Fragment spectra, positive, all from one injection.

{"title": "F1", "precursorMz": 226.1801, "charge": "1+", "data": {"81.0695": [25, "C6H9+ (C7H15NO2 lost)"], "83.0852": [26, "C6H11+ (C7H13NO2 lost)"], "95.0852": [26, "C7H11+ (C6H13NO2 lost)"], "97.1008": [23, "C7H13+ (C6H11NO2 lost)"], "107.0852": [22, "C8H11+ (C5H13NO2 lost)"], "111.0801": [10, "C7H11O+ (C6H13NO lost)"], "121.1009": [22, "C9H13+ (C4H11NO2 lost)"], "124.1118": [11, "C8H14N+ (C5H10O2 lost)"], "163.1479": [59, "C12H19+ (CH5NO2 lost)"], "173.1322": [14, "C13H17+ (2 H2O + NH3 lost)"], "180.1744": [100, "C12H22N+ (CH2O2 lost)"], "181.1584": [21, "C12H21O+ (CH3NO lost)"], "198.1849": 19, "226.1798": [75, "precursor"]}}
Interpretation: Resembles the [M+H-H2O]+ spectrum of Brassylic acid (O=C(O)CCCCCCCCCCCC(=O)O, m/z 227.1642); the precursor differs by +HN -O. That gives C13H24NO2+. The link is tentative. RT = 11.9 min

{"title": "F2", "precursorMz": 309.1696, "charge": "1+", "data": {"57.0696": [21, "C4H9+"], "101.0231": [37, "C4H5O3+"], "151.0389": [9, "C8H7O3+ (C9H18O2 lost)"], "177.0909": [33, "C11H13O2+ (C6H12O3 lost)"], "181.0858": [65, "C10H13O3+ (C7H12O2 lost)"], "205.0857": [20, "C12H13O3+ (C5H12O2 lost)"], "207.1014": [96, "C12H15O3+ (C5H10O2 lost)"], "223.0963": [38, "C12H15O4+ (C5H10O lost)"], "225.1118": [15, "C12H17O4+ (C5H8O lost)"], "235.0963": [90, "C13H15O4+ (C4H10O lost)"], "253.1070": [16, "C13H17O5+ (C4H8 lost)"], "263.1640": [35, "C16H23O3+ (CH2O2 lost)"], "291.1589": [58, "C17H23O4+ (H2O lost)"], "309.1691": [100, "precursor"]}}
Interpretation: The ion is C17H25O5+. RT = 11.9 min

{"title": "F3", "precursorMz": 261.1462, "charge": "1+", "data": {"123.0416": [44, "C5H8NaO2+ (C9H14O lost)"], "123.0803": [5, "C8H11O+ (C6H11NaO2 lost)"], "161.0938": [6, "C9H14NaO+ (C5H8O2 lost)"], "203.1044": [10, "C11H16NaO2+ (C3H6O lost)"], "261.1461": [100, "precursor"]}}
Interpretation: C14H22NaO3+; most likely C14H22O3 as [M+Na]+. No structure assigned. RT = 12.0 min

{"title": "F4", "precursorMz": 225.1484, "charge": "1+", "data": {"97.0644": [100, "C6H9O+ (C7H12O2 lost)"], "109.0644": [31, "C7H9O+ (C6H12O2 lost)"], "119.0851": [15, "C9H11+ (C4H10O3 lost)"], "121.1009": [18, "C9H13+ (C4H8O3 lost)"], "127.0751": [23, "C7H11O2+ (C6H10O lost)"], "137.0959": [22, "C9H13O+ (C4H8O2 lost)"], "151.1115": [30, "C10H15O+ (C3H6O2 lost)"], "161.1323": 16, "169.0856": [16, "C9H13O3+ (C4H8 lost)"], "179.1428": [48, "C12H19O+ (CH2O2 lost)"], "189.1272": [24, "C13H17O+ (2 H2O lost)"], "207.1010": 18, "207.1376": [66, "C13H19O2+ (H2O lost)"], "225.1480": [57, "precursor"]}}
Interpretation: Level 3: related to the [M+H-H2O]+ ion of 2-(6-hydroxy-6-methyloctyl)-2H-furan-5-one, CCC(C)(O)CCCCCC1C=CC(=O)O1, with +O (+15.9949 Da). That gives C13H21O3+. The link is tentative. RT = 12.1 min

{"title": "F5", "precursorMz": 214.1802, "charge": "1+", "data": {"55.0541": 1, "58.0649": 1, "71.0853": [8, "C5H11+ (C7H13NO2 lost)"], "83.0853": [31, "C6H11+ (C6H13NO2 lost)"], "87.0802": [1, "C5H11O+ (C7H13NO lost)"], "100.1118": [8, "C6H14N+ (C6H10O2 lost)"], "126.0912": [3, "C7H12NO+ (C5H12O lost)"], "132.1019": [10, "C6H14NO2+ (C6H10 lost)"], "196.1694": 1, "214.1800": [100, "precursor"]}}
Interpretation: The ion is C12H24NO2+. RT = 12.2 min

{"title": "F6", "precursorMz": 209.1536, "charge": "1+", "data": {"107.0852": [2, "C8H11+ (C5H10O2 lost)"], "125.0958": [2, "C8H13O+ (C5H8O lost)"], "135.0802": [3, "C9H11O+ (C4H10O lost)"], "135.1165": [1, "C10H15+ (C3H6O2 lost)"], "149.0959": [3, "C10H13O+ (C3H8O lost)"], "149.1324": [2, "C11H17+ (C2H4O2 lost)"], "151.0751": [2, "C9H11O2+ (C4H10 lost)"], "151.1117": [2, "C10H15O+ (C3H6O lost)"], "153.0909": [16, "C9H13O2+ (C4H8 lost)"], "163.1113": [3, "C11H15O+ (C2H6O lost)"], "167.1064": [2, "C10H15O2+ (C3H6 lost)"], "191.1067": 1, "191.1433": [2, "C13H19O+ (H2O lost)"], "209.1532": [100, "precursor"]}}
Interpretation: The ion is C13H21O2+. RT = 12.2 min

{"title": "F7", "precursorMz": 151.1481, "charge": "1+", "data": {"67.0540": [8, "C5H7+ (C6H12 lost)"], "69.0697": 3, "71.0853": 3, "81.0697": [21, "C6H9+ (C5H10 lost)"], "83.0853": 2, "95.0853": [99, "C7H11+ (C4H8 lost)"], "109.0646": 3, "109.1011": [97, "C8H13+ (C3H6 lost)"], "123.0805": 3, "123.1167": [8, "C9H15+ (C2H4 lost)"], "151.1482": [100, "precursor"]}}
Interpretation: The ion is C11H19+. RT = 12.2 min

{"title": "F8", "precursorMz": 223.0964, "charge": "1+", "data": {"121.1011": [5, "C9H13+ (C3H2O4 lost)"], "123.0803": [77, "C8H11O+ (C4H4O3 lost)"], "139.0751": [5, "C8H11O2+ (C4H4O2 lost)"], "145.1013": [6, "C11H13+ (CH2O4 lost)"], "147.1162": 4, "149.0233": [100, "C8H5O3+ (C4H10O lost)"], "163.0576": 6, "163.1118": 29, "165.0909": [45, "C10H13O2+ (C2H2O2 lost)"], "165.1272": 20, "177.1272": 6, "181.1225": 16, "205.1211": 5, "223.0954": [5, "precursor"]}}
Interpretation: C12H15O4+; most likely C12H14O4 as [M+H]+. No structure assigned. RT = 12.4 min.
Chance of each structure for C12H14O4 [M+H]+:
- 0.13 Diethyl phthalate, CCOC(=O)c1ccccc1C(=O)OCC
- 0.87 something else

{"title": "F9", "precursorMz": 327.1801, "charge": "1+", "data": {"169.0495": [11, "C8H9O4+ (C9H18O2 lost)"], "179.0337": [37, "C9H7O4+ (C8H20O2 lost)"], "181.0856": [8, "C10H13O3+ (C7H14O3 lost)"], "197.0442": [84, "C9H9O5+ (C8H18O lost)"], "207.1013": [21, "C12H15O3+ (C5H12O3 lost)"], "211.0962": [12, "C11H15O4+ (C6H12O2 lost)"], "215.0547": [100, "C9H11O6+ (C8H16 lost)"], "225.1118": [28, "C12H17O4+ (C5H10O2 lost)"], "235.0961": 45, "253.1066": [53, "C13H17O5+ (C4H10O lost)"], "267.1584": [10, "C15H23O4+ (C2H4O2 lost)"], "271.1172": [25, "C13H19O6+ (C4H8 lost)"], "309.1693": [32, "C17H25O5+ (H2O lost)"], "327.1822": [11, "precursor"]}}
Interpretation: The ion is C17H27O6+. RT = 12.4 min

{"title": "F10", "precursorMz": 256.2635, "charge": "1+", "data": {"57.0695": [1, "C4H9+ (C12H25NO lost)"], "69.0696": [2, "C5H9+ (C11H25NO lost)"], "81.0695": [2, "C6H9+ (C10H25NO lost)"], "83.0852": [1, "C6H11+ (C10H23NO lost)"], "85.1008": [13, "C6H13+ (C10H21NO lost)"], "95.0852": [5, "C7H11+ (C9H23NO lost)"], "97.1008": [2, "C7H13+ (C9H21NO lost)"], "109.1010": [3, "C8H13+ (C8H21NO lost)"], "113.0958": [14, "C7H13O+ (C9H21N lost)"], "123.1165": [2, "C9H15+ (C7H19NO lost)"], "141.1274": [2, "C9H17O+ (C7H17N lost)"], "224.1362": 3, "238.2522": [1, "C16H32N+ (H2O lost)"], "256.2631": [100, "precursor"]}}
Interpretation: The ion is C16H34NO+. RT = 12.4 min

{"title": "F11", "precursorMz": 554.4048, "charge": "1+", "data": {"156.1017": [71, "C8H14NO2+"], "238.1797": [39, "C14H24NO2+"], "284.2214": [18, "C16H30NO3+"], "294.2059": [36, "C17H28NO3+"], "312.2164": [100, "C17H30NO4+"], "444.3464": [36, "C28H46NO3+ (C3H10O4 lost)"], "462.3568": [47, "C28H48NO4+ (C3H8O3 lost)"], "480.3674": [26, "C28H50NO5+ (C3H6O2 lost)"], "500.3725": [30, "C31H50NO4+ (3 H2O lost)"], "518.3831": [83, "C31H52NO5+ (2 H2O lost)"], "519.3867": 25, "536.3934": [67, "C31H54NO6+ (H2O lost)"], "537.3976": 15, "554.4039": [48, "precursor"]}}
Interpretation: The ion is C31H56NO7+. RT = 12.4 min

{"title": "F12", "precursorMz": 261.1460, "charge": "1+", "data": {"123.0415": [40, "C5H8NaO2+ (C9H14O lost)"], "123.0802": [3, "C8H11O+ (C6H11NaO2 lost)"], "161.0937": [5, "C9H14NaO+ (C5H8O2 lost)"], "203.1042": [24, "C11H16NaO2+ (C3H6O lost)"], "261.1460": [100, "precursor"]}}
Interpretation: C14H22NaO3+; most likely C14H22O3 as [M+Na]+. No structure assigned. RT = 12.5 min

{"title": "F13", "precursorMz": 223.1329, "charge": "1+", "data": {"57.0696": 8, "81.0696": [4, "C6H9+ (C7H10O3 lost)"], "97.0645": [6, "C6H9O+ (C7H10O2 lost)"], "125.0595": [3, "C7H9O2+ (C6H10O lost)"], "135.0439": 4, "135.1168": [2, "C10H15+ (C3H4O3 lost)"], "149.0596": [11, "C9H9O2+ (C4H10O lost)"], "149.1323": [2, "C11H17+ (C2H2O3 lost)"], "159.1168": [7, "C12H15+ (CH2O2 + H2O lost)"], "163.1116": [2, "C11H15O+ (C2H4O2 lost)"], "177.1272": [31, "C12H17O+ (CH2O2 lost)"], "187.1116": [2, "C13H15O+ (2 H2O lost)"], "205.1221": [14, "C13H17O2+ (H2O lost)"], "223.1325": [100, "precursor"]}}
Interpretation: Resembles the [M+H]+ spectrum of Terrecyclic Acid (C=C1C(=O)CC2C3CCC(C(=O)O)C12CC3(C)C, m/z 249.1485); the precursor differs by -C2H2. So [M+H]+ of C13H18O3. The scaffold is a hypothesis. RT = 12.6 min

{"title": "F14", "precursorMz": 290.2691, "charge": "1+", "data": {"71.0852": 1, "74.0597": [4, "C3H8NO+"], "88.0754": 2, "118.0860": [4, "C5H12NO2+ (C11H24O lost)"], "122.0809": [10, "C4H12NO3+ (C12H24 lost)"], "234.1121": 8, "242.2475": [57, "C15H32NO+ (CH4O2 lost)"], "272.2581": [4, "C16H34NO2+ (H2O lost)"], "290.2685": [100, "precursor"]}}
Interpretation: C16H36NO3+; most likely C16H35NO3 as [M+H]+. No structure assigned. Class: Organonitrogen compounds. RT = 12.6 min.
Chance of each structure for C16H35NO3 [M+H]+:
- 0.49 N,N-bis(2-hydroxyethyl)dodecan-1-amine oxide, CCCCCCCCCCCC[N+]([O-])(CCO)CCO
- 0.51 something else

{"title": "F15", "precursorMz": 239.1640, "charge": "1+", "data": {"123.0802": 2, "137.0960": 2, "151.0751": [37, "C9H11O2+ (C5H12O lost)"], "152.0829": [23, "C9H12O2+•"], "165.0908": [5, "C10H13O2+ (C4H10O lost)"], "189.1272": 3, "192.1141": 5, "207.1375": [100, "C13H19O2+ (CH4O lost)"], "239.1633": [19, "precursor"]}}
Interpretation: The ion is C14H23O3+. RT = 12.7 min

{"title": "F16", "precursorMz": 249.1485, "charge": "1+", "data": {"111.0437": [65, "C6H7O2+ (C9H14O lost)"], "121.1009": [14, "C9H13+ (C6H8O3 lost)"], "123.0438": [100, "C7H7O2+ (C8H14O lost)"], "123.0801": [44, "C8H11O+ (C7H10O2 lost)"], "133.1009": [9, "C10H13+ (C5H8O3 lost)"], "161.1322": [11, "C12H17+ (C3H4O3 lost)"], "185.1318": [11, "C14H17+ (CH2O2 + H2O lost)"], "187.1478": [17, "C14H19+ (CH2O3 lost)"], "189.0911": [10, "C12H13O2+ (C3H8O lost)"], "189.1271": [20, "C13H17O+ (C2H4O2 lost)"], "203.1060": [13, "C13H15O2+ (C2H6O lost)"], "203.1425": [12, "C14H19O+ (CH2O2 lost)"], "207.1376": [35, "C13H19O2+ (C2H2O lost)"], "249.1466": [50, "precursor"]}}
Interpretation: The ion is C15H21O3+. RT = 12.8 min

{"title": "F17", "precursorMz": 281.1748, "charge": "1+", "data": {"83.0487": [83, "C5H7O+ (C11H18O3 lost)"], "107.0850": [26, "C8H11+ (C8H14O4 lost)"], "109.1008": [22, "C8H13+ (C8H12O4 lost)"], "121.1009": [24, "C9H13+ (C7H12O4 lost)"], "123.0801": [24, "C8H11O+ (C8H14O3 lost)"], "123.1167": [31, "C9H15+ (C7H10O4 lost)"], "137.0959": [23, "C9H13O+ (C7H12O3 lost)"], "165.1272": [53, "C11H17O+ (C5H8O3 lost)"], "179.1062": [48, "C11H15O2+ (C5H10O2 lost)"], "207.1010": [37, "C12H15O3+ (C4H10O lost)"], "235.1687": [100, "C15H23O2+ (CH2O2 lost)"], "245.1528": [25, "C16H21O2+ (2 H2O lost)"], "263.1638": [58, "C16H23O3+ (H2O lost)"], "281.1736": [83, "precursor"]}}
Interpretation: C16H25O4+; most likely C16H24O4 as [M+H]+. No structure assigned. RT = 12.8 min

{"title": "F18", "precursorMz": 227.1641, "charge": "1+", "data": {"57.0703": [12, "C4H9+ (C9H14O3 lost)"], "100.1116": 4, "123.0803": 2, "125.0593": [9, "C7H9O2+ (C6H14O lost)"], "153.0909": [7, "C9H13O2+ (C4H10O lost)"], "181.1584": [10, "C12H21O+ (CH2O2 lost)"], "209.1532": [100, "C13H21O2+ (H2O lost)"], "227.1647": [11, "precursor"]}}
Interpretation: The ion is C13H23O3+. RT = 12.8 min

{"title": "F19", "precursorMz": 209.1535, "charge": "1+", "data": {"57.0676": 3, "57.0704": [21, "C4H9+ (C9H12O2 lost)"], "111.0804": [1, "C7H11O+ (C6H10O lost)"], "125.0597": [11, "C7H9O2+ (C6H12 lost)"], "125.0960": [3, "C8H13O+ (C5H8O lost)"], "135.0805": [1, "C9H11O+ (C4H10O lost)"], "135.1167": [1, "C10H15+ (C3H6O2 lost)"], "149.0963": [1, "C10H13O+ (C3H8O lost)"], "153.0546": 2, "153.0910": [10, "C9H13O2+ (C4H8 lost)"], "171.0650": 1, "181.1587": [7, "C12H21O+ (CO lost)"], "191.1432": [1, "C13H19O+ (H2O lost)"], "209.1535": [100, "precursor"]}}
Interpretation: The ion is C13H21O2+. Possibly an in-source product of F18. RT = 12.8 min

{"title": "F20", "precursorMz": 197.1536, "charge": "1+", "data": {"83.0852": [6, "C6H11+ (C6H10O2 lost)"], "95.0853": [19, "C7H11+ (C5H10O2 lost)"], "109.1011": [15, "C8H13+ (C4H8O2 lost)"], "123.0801": [6, "C8H11O+ (C4H10O lost)"], "135.1166": [6, "C10H15+ (C2H6O2 lost)"], "137.0960": [13, "C9H13O+ (C3H8O lost)"], "137.1321": [7, "C10H17+ (C2H4O2 lost)"], "141.0550": 6, "141.0908": [11, "C8H13O2+ (C4H8 lost)"], "151.1481": [95, "C11H19+ (CH2O2 lost)"], "155.1065": [13, "C9H15O2+ (C3H6 lost)"], "179.1066": 14, "179.1428": [18, "C12H19O+ (H2O lost)"], "197.1546": [100, "precursor"]}}
Interpretation: C12H21O2+; most likely C12H20O2 as [M+H]+. No structure assigned. RT = 12.9 min

{"title": "F21", "precursorMz": 240.1959, "charge": "1+", "data": {"100.1118": [31, "C6H14N+ (C8H12O2 lost)"], "113.0958": [60, "C7H13O+ (C7H13NO lost)"], "141.0909": [100, "C8H13O2+ (C6H13N lost)"], "240.1955": [13, "precursor"]}}
Interpretation: C14H26NO2+; most likely C14H25NO2 as [M+H]+. No structure assigned. RT = 12.9 min

{"title": "F22", "precursorMz": 255.1590, "charge": "1+", "data": {"57.0696": [13, "C4H9+ (C10H14O4 lost)"], "97.0281": 3, "125.0960": 3, "153.0910": [5, "C9H13O2+ (C5H10O2 lost)"], "163.0752": 2, "181.0858": [73, "C10H13O3+ (C4H10O lost)"], "199.0963": [100, "C10H15O4+ (C4H8 lost)"], "209.1535": [11, "C13H21O2+ (CH2O2 lost)"], "237.1482": [6, "C14H21O3+ (H2O lost)"], "255.1586": [14, "precursor"]}}
Interpretation: The ion is C14H23O4+. RT = 13.0 min

{"title": "F23", "precursorMz": 267.1595, "charge": "1+", "data": {"81.0694": [18, "C6H9+ (C9H14O4 lost)"], "83.0849": [14, "C6H11+ (C9H12O4 lost)"], "95.0851": [22, "C7H11+ (C8H12O4 lost)"], "96.0883": 13, "109.0646": [63, "C7H9O+ (C8H14O3 lost)"], "109.1010": [13, "C8H13+ (C7H10O4 lost)"], "121.1010": [42, "C9H13+ (C6H10O4 lost)"], "123.0802": [80, "C8H11O+ (C7H12O3 lost)"], "135.0796": [13, "C9H11O+ (C6H12O3 lost)"], "161.1321": [12, "C12H17+ (C3H6O4 lost)"], "163.1118": [25, "C11H15O+ (C4H8O3 lost)"], "169.0858": [100, "C9H13O3+ (C6H10O lost)"], "185.1329": [22, "C14H17+ (CH6O4 lost)"], "203.1425": [13, "C14H19O+ (CH2O2 + H2O lost)"]}}
Interpretation: The ion is C15H23O4+. RT = 13.1 min

{"title": "F24", "precursorMz": 327.1803, "charge": "1+", "data": {"165.0907": [6, "C10H13O2+ (C7H14O4 lost)"], "179.0336": [5, "C9H7O4+ (C8H20O2 lost)"], "179.1068": 3, "193.0854": 2, "197.0445": 3, "207.1015": [21, "C12H15O3+ (C5H12O3 lost)"], "211.0965": 3, "225.1120": [30, "C12H17O4+ (C5H10O2 lost)"], "235.0964": 21, "253.1068": [15, "C13H17O5+ (C4H10O lost)"], "263.1640": [5, "C16H23O3+ (CH2O2 + H2O lost)"], "271.1168": 3, "281.1745": [100, "C16H25O4+ (CH2O2 lost)"]}}
Interpretation: Best ion formula, uncertain: C17H27O6+. RT = 13.1 min

{"title": "F25", "precursorMz": 291.1591, "charge": "1+", "data": {"95.0125": 3, "245.1534": [50, "C16H21O2+ (CH2O2 lost)"], "263.1642": 3, "273.1483": [100, "C17H21O3+ (H2O lost)"], "274.1518": 3, "291.1588": [55, "precursor"]}}
Interpretation: The ion is C17H23O4+. RT = 13.3 min

{"title": "F26", "precursorMz": 281.1749, "charge": "1+", "data": {"137.0958": [5, "C9H13O+ (C7H12O3 lost)"], "165.0905": [7, "C10H13O2+ (C6H12O2 lost)"], "179.1064": [8, "C11H15O2+ (C5H10O2 lost)"], "189.0909": 4, "193.1222": [8, "C12H17O2+ (C4H8O2 lost)"], "203.1429": [4, "C14H19O+ (C2H6O3 lost)"], "207.1014": [54, "C12H15O3+ (C4H10O lost)"], "217.1581": 4, "221.1170": [18, "C13H17O3+ (C3H8O lost)"], "221.1529": [5, "C14H21O2+ (C2H4O2 lost)"], "225.1120": [5, "C12H17O4+ (C4H8 lost)"], "235.1690": [12, "C15H23O2+ (CH2O2 lost)"], "263.1639": [100, "C16H23O3+ (H2O lost)"], "281.1743": [23, "precursor"]}}
Interpretation: C16H25O4+; most likely C16H24O4 as [M+H]+. No structure assigned. RT = 13.3 min

{"title": "F27", "precursorMz": 266.2842, "charge": "1+", "data": {"55.0539": [2, "C4H7+"], "67.0539": [9, "C5H7+ (C13H29N lost)"], "69.0696": [8, "C5H9+ (C13H27N lost)"], "81.0696": [17, "C6H9+ (C12H27N lost)"], "83.0852": [10, "C6H11+ (C12H25N lost)"], "84.0805": [1, "C5H10N+ (C13H26 lost)"], "95.0852": [25, "C7H11+ (C11H25N lost)"], "96.0885": 1, "97.1008": [8, "C7H13+ (C11H23N lost)"], "109.1009": [15, "C8H13+ (C10H23N lost)"], "111.1165": [2, "C8H15+ (C10H21N lost)"], "123.1166": [5, "C9H15+ (C9H21N lost)"], "137.1322": [2, "C10H17+ (C8H19N lost)"], "266.2837": [100, "precursor"]}}
Interpretation: The ion is C18H36N+. RT = 13.5 min

{"title": "F28", "precursorMz": 335.1826, "charge": "1+", "data": {"139.0364": [5, "C5H8NaO3+ (C12H20O2 lost)"], "161.0941": 4, "197.0782": [31, "C8H14NaO4+ (C9H14O lost)"], "275.1615": 3, "277.1407": [100, "C14H22NaO4+ (C3H6O lost)"], "335.1826": [91, "precursor"]}}
Interpretation: C17H28NaO5+; most likely C17H28O5 as [M+Na]+. No structure assigned. RT = 13.6 min

{"title": "F29", "precursorMz": 311.1851, "charge": "1+", "data": {"57.0704": [6, "C4H9+"], "153.0543": [7, "C8H9O3+ (C9H18O2 lost)"], "163.1116": [5, "C11H15O+ (C6H12O4 lost)"], "181.0494": [15, "C9H9O4+ (C8H18O lost)"], "191.1065": [20, "C12H15O2+ (C5H12O3 lost)"], "195.1014": [5, "C11H15O3+ (C6H12O2 lost)"], "199.0599": [27, "C9H11O5+ (C8H16 lost)"], "209.1169": [100, "C12H17O3+ (C5H10O2 lost)"], "219.1012": 11, "237.1118": [79, "C13H17O4+ (C4H10O lost)"], "247.1688": [5, "C16H23O2+ (CH2O2 + H2O lost)"], "255.1223": [16, "C13H19O5+ (C4H8 lost)"], "265.1794": [13, "C16H25O3+ (CH2O2 lost)"], "293.1745": [10, "C17H25O4+ (H2O lost)"]}}
Interpretation: The ion is C17H27O5+. RT = 13.6 min

{"title": "F30", "precursorMz": 213.1482, "charge": "1+", "data": {"57.0674": 5, "57.0703": [29, "C4H9+ (C8H12O3 lost)"], "83.0851": 3, "109.0645": 3, "111.0802": 3, "127.0751": [100, "C7H11O2+ (C5H10O lost)"], "139.0751": [11, "C8H11O2+ (C4H10O lost)"], "167.1427": 3, "171.1378": 3, "195.1376": [40, "C12H19O2+ (H2O lost)"], "213.1488": [7, "precursor"]}}
Interpretation: The ion is C12H21O3+. RT = 13.7 min

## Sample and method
Acquired on: LTQ Orbitrap Elite
Study design: Non-targeted LC-MS/MS of the exometabolome of an Ostreopsis dinoflagellate culture. Supernatant was extracted on PPL cartridges at pH 2 and pH 8 and compared with blanks and a palytoxin standard.
Run type: blank
Project: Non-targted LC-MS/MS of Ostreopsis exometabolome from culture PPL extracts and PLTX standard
Tags: Ostreopsis, DOM, exometabolome
Accession: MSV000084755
